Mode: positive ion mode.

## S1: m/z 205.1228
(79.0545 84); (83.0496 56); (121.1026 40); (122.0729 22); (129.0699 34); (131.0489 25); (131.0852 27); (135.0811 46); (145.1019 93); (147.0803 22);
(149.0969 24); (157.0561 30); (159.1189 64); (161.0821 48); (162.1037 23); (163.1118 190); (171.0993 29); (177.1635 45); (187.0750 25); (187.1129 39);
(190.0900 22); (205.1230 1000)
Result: Composition C13H17O2+; not identified further. Confidence 0.99.
Peak assignments: m/z 79.0545 C6H7+; m/z 83.0496 C5H7O+; m/z 122.0729 C8H10O+•; m/z 129.0699 C10H9+; m/z 131.0489 C9H7O+; m/z 131.0852 C10H11+; m/z 135.0811 C9H11O+; m/z 145.1019 C11H13+; m/z 147.0803 C10H11O+; m/z 149.0969 C10H13O+; m/z 162.1037 C11H14O+•; m/z 163.1118 C11H15O+; m/z 205.1230 precursor

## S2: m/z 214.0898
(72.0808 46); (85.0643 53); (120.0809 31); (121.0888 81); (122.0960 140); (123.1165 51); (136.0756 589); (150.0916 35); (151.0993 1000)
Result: Likely formula C10H15NO2S ([M+H]+, ion C10H16NO2S+). Class: Pyridines and derivatives. Confidence 0.96.
Peak assignments: m/z 72.0808 C4H10N+; m/z 85.0643 C5H9O+; m/z 122.0960 C8H12N+; m/z 123.1165 C9H15+; m/z 136.0756 C8H10NO+; m/z 151.0993 C9H13NO+•
Chance of each structure for C10H15NO2S [M+H]+: 4-methoxy-3,5-dimethyl-2-(methylsulfinylmethyl)pyridine, COc1c(C)cnc(CS(C)=O)c1C 45%; something else 55%

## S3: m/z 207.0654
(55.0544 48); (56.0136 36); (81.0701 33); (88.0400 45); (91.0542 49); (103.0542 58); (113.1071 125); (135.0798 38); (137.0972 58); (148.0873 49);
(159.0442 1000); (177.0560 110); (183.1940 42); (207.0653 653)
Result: Composition C11H11O4+; not identified further. Confidence 0.92.
Peak assignments: m/z 55.0544 C4H7+; m/z 91.0542 C7H7+; m/z 103.0542 C8H7+; m/z 159.0442 C10H7O2+; m/z 207.0653 precursor

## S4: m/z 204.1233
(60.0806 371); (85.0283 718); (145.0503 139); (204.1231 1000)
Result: Composition C9H18NO4+; not identified further. Confidence 1.00.
Peak assignments: m/z 60.0806 C3H10N+; m/z 85.0283 C4H5O2+; m/z 145.0503 C6H9O4+; m/z 204.1231 precursor

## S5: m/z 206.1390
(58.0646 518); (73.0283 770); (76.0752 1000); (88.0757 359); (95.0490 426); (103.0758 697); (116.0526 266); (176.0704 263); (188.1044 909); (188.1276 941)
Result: Dexpanthenol, CC(C)(CO)C(O)C(=O)NCCCO; C9H19NO4, [M+H]+. No standard was run. Confidence 0.97.
Peak assignments: m/z 58.0646 C3H8N+; m/z 73.0283 C3H5O2+; m/z 76.0752 C3H10NO+; m/z 88.0757 C4H10NO+; m/z 95.0490 C6H7O+; m/z 103.0758 C5H11O2+; m/z 188.1276 C9H18NO3+
Chance of each structure for C9H19NO4 [M+H]+: Dexpanthenol, CC(C)(CO)C(O)C(=O)NCCCO 97%; something else 3%

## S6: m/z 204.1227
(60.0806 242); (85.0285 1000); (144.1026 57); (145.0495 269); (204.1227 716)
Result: Composition C9H18NO4+; not identified further. Confidence 1.00.
Peak assignments: m/z 60.0806 C3H10N+; m/z 85.0285 C4H5O2+; m/z 144.1026 C7H14NO2+; m/z 145.0495 C6H9O4+; m/z 204.1227 precursor

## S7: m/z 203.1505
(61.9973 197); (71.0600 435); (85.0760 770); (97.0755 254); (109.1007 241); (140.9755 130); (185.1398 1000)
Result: Composition C8H19N4O2+; not identified further. Confidence 0.96.
Peak assignments: m/z 71.0600 C3H7N2+; m/z 85.0760 C4H9N2+; m/z 97.0755 C5H9N2+; m/z 185.1398 C8H17N4O+

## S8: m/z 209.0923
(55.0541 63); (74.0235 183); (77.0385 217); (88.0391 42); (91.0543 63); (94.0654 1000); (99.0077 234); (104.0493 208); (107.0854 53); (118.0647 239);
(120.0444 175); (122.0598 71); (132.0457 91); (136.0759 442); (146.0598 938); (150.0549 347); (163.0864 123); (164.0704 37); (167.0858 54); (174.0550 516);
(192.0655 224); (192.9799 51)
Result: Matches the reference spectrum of Kynurenine. Formula C10H12N2O3, ion [M+H]+, structure Nc1ccccc1C(=O)CC(N)C(=O)O. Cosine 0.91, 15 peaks.
Peak assignments: m/z 74.0235 C2H4NO2+; m/z 88.0391 C3H6NO2+; m/z 94.0654 C6H8N+; m/z 99.0077 C4H3O3+; m/z 104.0493 C7H6N+; m/z 118.0647 C8H8N+; m/z 120.0444 C7H6NO+; m/z 136.0759 C8H10NO+; m/z 146.0598 C9H8NO+; m/z 150.0549 C8H8NO2+; m/z 163.0864 C9H11N2O+; m/z 164.0704 C9H10NO2+; m/z 174.0550 C10H8NO2+; m/z 192.0655 C10H10NO3+

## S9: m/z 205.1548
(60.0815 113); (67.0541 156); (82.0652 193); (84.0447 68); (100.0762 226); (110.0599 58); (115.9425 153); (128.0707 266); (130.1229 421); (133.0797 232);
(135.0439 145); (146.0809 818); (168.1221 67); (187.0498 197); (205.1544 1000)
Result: Composition C9H21N2O3+; not identified further. Confidence 0.99.
Peak assignments: m/z 60.0815 C3H10N+; m/z 67.0541 C5H7+; m/z 82.0652 C5H8N+; m/z 84.0447 C4H6NO+; m/z 100.0762 C5H10NO+; m/z 110.0599 C6H8NO+; m/z 128.0707 C6H10NO2+; m/z 130.1229 C7H16NO+; m/z 146.0809 C6H12NO3+; m/z 205.1544 precursor
Chance of each structure for C9H20N2O3 [M+H]+: 3-Hydroxy-N6,N6,N6-trimethyl-lysine, C[N+](C)(C)CCCC(O)C(N)C(=O)[O-] 38%; something else 62%

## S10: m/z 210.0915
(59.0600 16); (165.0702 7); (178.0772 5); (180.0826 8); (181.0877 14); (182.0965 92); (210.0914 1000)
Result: Likely formula C14H11NO ([M+H]+, ion C14H12NO+). Confidence 0.86.
Peak assignments: m/z 165.0702 C13H9+; m/z 181.0877 C13H11N+•; m/z 182.0965 C13H12N+; m/z 210.0914 precursor
Chance of each structure for C14H11NO [M+H]+: 9,10-dihydroacridine-9-carbaldehyde, O=CC1c2ccccc2Nc2ccccc21 13%; 6,11-dihydrobenzo[b][1]benzazepin-5-one, O=C1Cc2ccccc2Nc2ccccc21 3%; something else 84%

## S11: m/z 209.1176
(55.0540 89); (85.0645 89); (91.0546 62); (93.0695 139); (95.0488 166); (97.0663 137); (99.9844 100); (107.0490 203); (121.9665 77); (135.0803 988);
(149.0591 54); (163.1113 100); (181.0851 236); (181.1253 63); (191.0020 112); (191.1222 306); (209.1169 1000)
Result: Composition C12H17O3+; not identified further. Confidence 0.99.
Peak assignments: m/z 55.0540 C4H7+; m/z 85.0645 C5H9O+; m/z 91.0546 C7H7+; m/z 93.0695 C7H9+; m/z 95.0488 C6H7O+; m/z 107.0490 C7H7O+; m/z 135.0803 C9H11O+; m/z 149.0591 C9H9O2+; m/z 163.1113 C11H15O+; m/z 181.0851 C10H13O3+; m/z 209.1169 precursor

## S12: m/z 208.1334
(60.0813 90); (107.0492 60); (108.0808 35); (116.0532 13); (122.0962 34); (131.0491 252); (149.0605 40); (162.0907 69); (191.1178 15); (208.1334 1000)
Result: Composition C12H18NO2+; not identified further. Confidence 1.00.
Peak assignments: m/z 60.0813 C3H10N+; m/z 107.0492 C7H7O+; m/z 108.0808 C7H10N+; m/z 122.0962 C8H12N+; m/z 131.0491 C9H7O+; m/z 149.0605 C9H9O2+; m/z 162.0907 C10H12NO+; m/z 208.1334 precursor
Chance of each structure for C12H17NO2 [M+H]+: Phenylalanine betaine, C[N+](C)(C)C(Cc1ccccc1)C(=O)[O-] 17%; something else 83%

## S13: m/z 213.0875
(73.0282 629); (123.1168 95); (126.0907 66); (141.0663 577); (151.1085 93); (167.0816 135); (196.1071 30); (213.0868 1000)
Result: Likely formula C9H12N2O4 ([M+H]+, ion C9H13N2O4+). Confidence 0.83.
Peak assignments: m/z 73.0282 C3H5O2+; m/z 126.0907 C7H12NO+; m/z 141.0663 C6H9N2O2+; m/z 167.0816 C8H11N2O2+; m/z 213.0868 precursor
Chance of each structure for C9H12N2O4 [M+H]+: 3-[3-(2-carboxyethyl)imidazol-3-ium-1-yl]propanoic acid, O=C([O-])CC[n+]1ccn(CCC(=O)O)c1 15%; something else 85%

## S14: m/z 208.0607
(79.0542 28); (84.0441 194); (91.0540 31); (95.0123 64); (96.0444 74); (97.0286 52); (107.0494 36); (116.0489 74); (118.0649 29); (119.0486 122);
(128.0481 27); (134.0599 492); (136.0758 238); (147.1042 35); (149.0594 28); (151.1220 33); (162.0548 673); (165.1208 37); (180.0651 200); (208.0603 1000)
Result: Composition C10H10NO4+; not identified further. Confidence 1.00.
Peak assignments: m/z 79.0542 C6H7+; m/z 84.0441 C4H6NO+; m/z 91.0540 C7H7+; m/z 95.0123 C5H3O2+; m/z 96.0444 C5H6NO+; m/z 97.0286 C5H5O2+; m/z 107.0494 C7H7O+; m/z 116.0489 C8H6N+; m/z 118.0649 C8H8N+; m/z 119.0486 C8H7O+; m/z 134.0599 C8H8NO+; m/z 136.0758 C8H10NO+; m/z 149.0594 C9H9O2+; m/z 162.0548 C9H8NO2+; m/z 180.0651 C9H10NO3+; m/z 208.0603 precursor

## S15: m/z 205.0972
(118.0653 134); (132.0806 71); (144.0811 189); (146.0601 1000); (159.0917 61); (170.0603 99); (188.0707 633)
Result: C11H12N2O2, seen as [M+H]+. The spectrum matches Tryptophan, NC(Cc1c[nH]c2ccccc12)C(=O)O (MSI level 2). The spectrum does not separate it from O=C(O)CNCc1c[nH]c2ccccc12. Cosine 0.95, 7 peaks.
Peak assignments: m/z 118.0653 C8H8N+; m/z 132.0806 C9H10N+; m/z 144.0811 C10H10N+; m/z 146.0601 C9H8NO+; m/z 159.0917 C10H11N2+; m/z 170.0603 C11H8NO+; m/z 188.0707 C11H10NO2+

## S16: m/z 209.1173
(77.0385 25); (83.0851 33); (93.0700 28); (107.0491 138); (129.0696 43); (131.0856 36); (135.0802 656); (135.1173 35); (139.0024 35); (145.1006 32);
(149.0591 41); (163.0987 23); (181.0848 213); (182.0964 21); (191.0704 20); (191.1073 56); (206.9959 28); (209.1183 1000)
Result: Composition C12H17O3+; not identified further. Confidence 0.99.
Peak assignments: m/z 83.0851 C6H11+; m/z 93.0700 C7H9+; m/z 107.0491 C7H7O+; m/z 129.0696 C10H9+; m/z 131.0856 C10H11+; m/z 135.0802 C9H11O+; m/z 135.1173 C10H15+; m/z 145.1006 C11H13+; m/z 149.0591 C9H9O2+; m/z 191.1073 C12H15O2+; m/z 209.1183 precursor

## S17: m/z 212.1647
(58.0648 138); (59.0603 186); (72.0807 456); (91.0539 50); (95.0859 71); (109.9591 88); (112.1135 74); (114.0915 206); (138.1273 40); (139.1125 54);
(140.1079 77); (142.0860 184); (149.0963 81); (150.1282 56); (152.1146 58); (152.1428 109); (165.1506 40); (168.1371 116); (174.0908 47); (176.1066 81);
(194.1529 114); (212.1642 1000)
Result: Composition C12H22NO2+; not identified further. Confidence 0.97.
Peak assignments: m/z 58.0648 C3H8N+; m/z 72.0807 C4H10N+; m/z 91.0539 C7H7+; m/z 95.0859 C7H11+; m/z 114.0915 C6H12NO+; m/z 138.1273 C9H16N+; m/z 139.1125 C9H15O+; m/z 140.1079 C8H14NO+; m/z 142.0860 C7H12NO2+; m/z 149.0963 C10H13O+; m/z 150.1282 C10H16N+; m/z 152.1428 C10H18N+; m/z 212.1642 precursor

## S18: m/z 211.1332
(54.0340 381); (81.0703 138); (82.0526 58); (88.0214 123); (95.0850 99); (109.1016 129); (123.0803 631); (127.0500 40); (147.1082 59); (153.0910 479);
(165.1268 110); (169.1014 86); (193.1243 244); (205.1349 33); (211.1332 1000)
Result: Composition C12H19O3+; not identified further. Confidence 0.99.
Peak assignments: m/z 81.0703 C6H9+; m/z 95.0850 C7H11+; m/z 109.1016 C8H13+; m/z 123.0803 C8H11O+; m/z 153.0910 C9H13O2+; m/z 165.1268 C11H17O+; m/z 211.1332 precursor

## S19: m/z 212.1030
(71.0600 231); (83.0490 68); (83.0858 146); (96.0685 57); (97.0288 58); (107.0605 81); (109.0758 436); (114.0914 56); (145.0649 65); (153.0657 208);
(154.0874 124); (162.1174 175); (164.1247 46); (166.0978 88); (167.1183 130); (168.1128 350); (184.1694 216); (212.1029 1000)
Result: Likely formula C9H13N3O3 ([M+H]+, ion C9H14N3O3+). Confidence 0.80.
Peak assignments: m/z 71.0600 C3H7N2+; m/z 83.0490 C5H7O+; m/z 83.0858 C6H11+; m/z 97.0288 C5H5O2+; m/z 107.0605 C6H7N2+; m/z 109.0758 C6H9N2+; m/z 114.0914 C6H12NO+; m/z 153.0657 C7H9N2O2+; m/z 166.0978 C8H12N3O+; m/z 168.1128 C8H14N3O+; m/z 212.1029 precursor
Chance of each structure for C9H13N3O3 [M+H]+: N-Acetyl-3-methylhistidine, CC(=O)NC(Cc1cncn1C)C(=O)O 16%; something else 84%

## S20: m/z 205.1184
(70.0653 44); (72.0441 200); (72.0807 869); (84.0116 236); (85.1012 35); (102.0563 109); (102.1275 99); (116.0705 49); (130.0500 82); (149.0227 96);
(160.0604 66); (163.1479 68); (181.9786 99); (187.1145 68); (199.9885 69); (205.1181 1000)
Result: Likely formula C8H16N2O4 ([M+H]+, ion C8H17N2O4+). Confidence 0.93.
Peak assignments: m/z 70.0653 C4H8N+; m/z 72.0441 C3H6NO+; m/z 72.0807 C4H10N+; m/z 85.1012 C6H13+; m/z 102.1275 C6H16N+; m/z 116.0705 C5H10NO2+; m/z 130.0500 C5H8NO3+; m/z 160.0604 C6H10NO4+; m/z 205.1181 precursor
Chance of each structure for C8H16N2O4 [M+H]+: 2-[carboxymethyl-[2-(dimethylamino)ethyl]amino]acetic acid, CN(C)CCN(CC(=O)O)CC(=O)O 14%; something else 86%

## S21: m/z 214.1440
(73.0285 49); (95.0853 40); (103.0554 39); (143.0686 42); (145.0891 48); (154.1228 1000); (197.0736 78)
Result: Composition C11H20NO3+; not identified further. Confidence 0.95.
Peak assignments: m/z 73.0285 C3H5O2+; m/z 95.0853 C7H11+; m/z 154.1228 C9H16NO+

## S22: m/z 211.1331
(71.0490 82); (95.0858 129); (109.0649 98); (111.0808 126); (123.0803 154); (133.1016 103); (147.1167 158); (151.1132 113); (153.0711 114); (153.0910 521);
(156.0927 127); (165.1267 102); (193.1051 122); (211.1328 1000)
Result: Composition C12H19O3+; not identified further. Confidence 0.99.
Peak assignments: m/z 71.0490 C4H7O+; m/z 95.0858 C7H11+; m/z 109.0649 C7H9O+; m/z 111.0808 C7H11O+; m/z 123.0803 C8H11O+; m/z 133.1016 C10H13+; m/z 147.1167 C11H15+; m/z 153.0910 C9H13O2+; m/z 156.0927 C12H12+•; m/z 165.1267 C11H17O+; m/z 211.1328 precursor

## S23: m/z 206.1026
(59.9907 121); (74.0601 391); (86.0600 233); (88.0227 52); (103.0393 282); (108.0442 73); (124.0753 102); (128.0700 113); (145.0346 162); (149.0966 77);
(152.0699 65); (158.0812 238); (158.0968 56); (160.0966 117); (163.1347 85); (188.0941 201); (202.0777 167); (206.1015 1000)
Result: Composition C8H16NO5+; not identified further. Confidence 0.97.
Peak assignments: m/z 74.0601 C3H8NO+; m/z 86.0600 C4H8NO+; m/z 103.0393 C4H7O3+; m/z 108.0442 C6H6NO+; m/z 124.0753 C7H10NO+; m/z 128.0700 C6H10NO2+; m/z 152.0699 C8H10NO2+; m/z 158.0812 C7H12NO3+; m/z 160.0966 C7H14NO3+; m/z 206.1015 precursor

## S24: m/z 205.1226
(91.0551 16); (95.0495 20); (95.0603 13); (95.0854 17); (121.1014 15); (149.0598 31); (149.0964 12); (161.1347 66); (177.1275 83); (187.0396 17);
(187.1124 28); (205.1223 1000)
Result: Composition C13H17O2+; not identified further. Confidence 0.99.
Peak assignments: m/z 91.0551 C7H7+; m/z 95.0495 C6H7O+; m/z 95.0854 C7H11+; m/z 121.1014 C9H13+; m/z 149.0598 C9H9O2+; m/z 149.0964 C10H13O+; m/z 177.1275 C12H17O+; m/z 187.1124 C13H15O+; m/z 205.1223 precursor
Chance of each structure for C13H16O2 [M+H]+: O=CC1=CC2CCCCC2C2CC12C=O 12%; 4,5a,6,9,9a,9b-hexahydro-1H-dibenzofuran-4a-carbaldehyde, O=CC12CC=CCC1C1CC=CCC1O2 6%; 3-[2-(furan-3-yl)ethyl]cyclohexene-1-carbaldehyde, O=CC1=CC(CCc2ccoc2)CCC1 5%; something else 77%

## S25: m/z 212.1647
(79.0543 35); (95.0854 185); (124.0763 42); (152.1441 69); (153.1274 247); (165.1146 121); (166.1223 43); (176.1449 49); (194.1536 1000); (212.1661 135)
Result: Likely formula C12H21NO2 ([M+H]+, ion C12H22NO2+). Confidence 0.91.
Peak assignments: m/z 95.0854 C7H11+; m/z 124.0763 C7H10NO+; m/z 152.1441 C10H18N+; m/z 153.1274 C10H17O+; m/z 165.1146 C10H15NO+•; m/z 166.1223 C10H16NO+; m/z 194.1536 C12H20NO+; m/z 212.1661 precursor
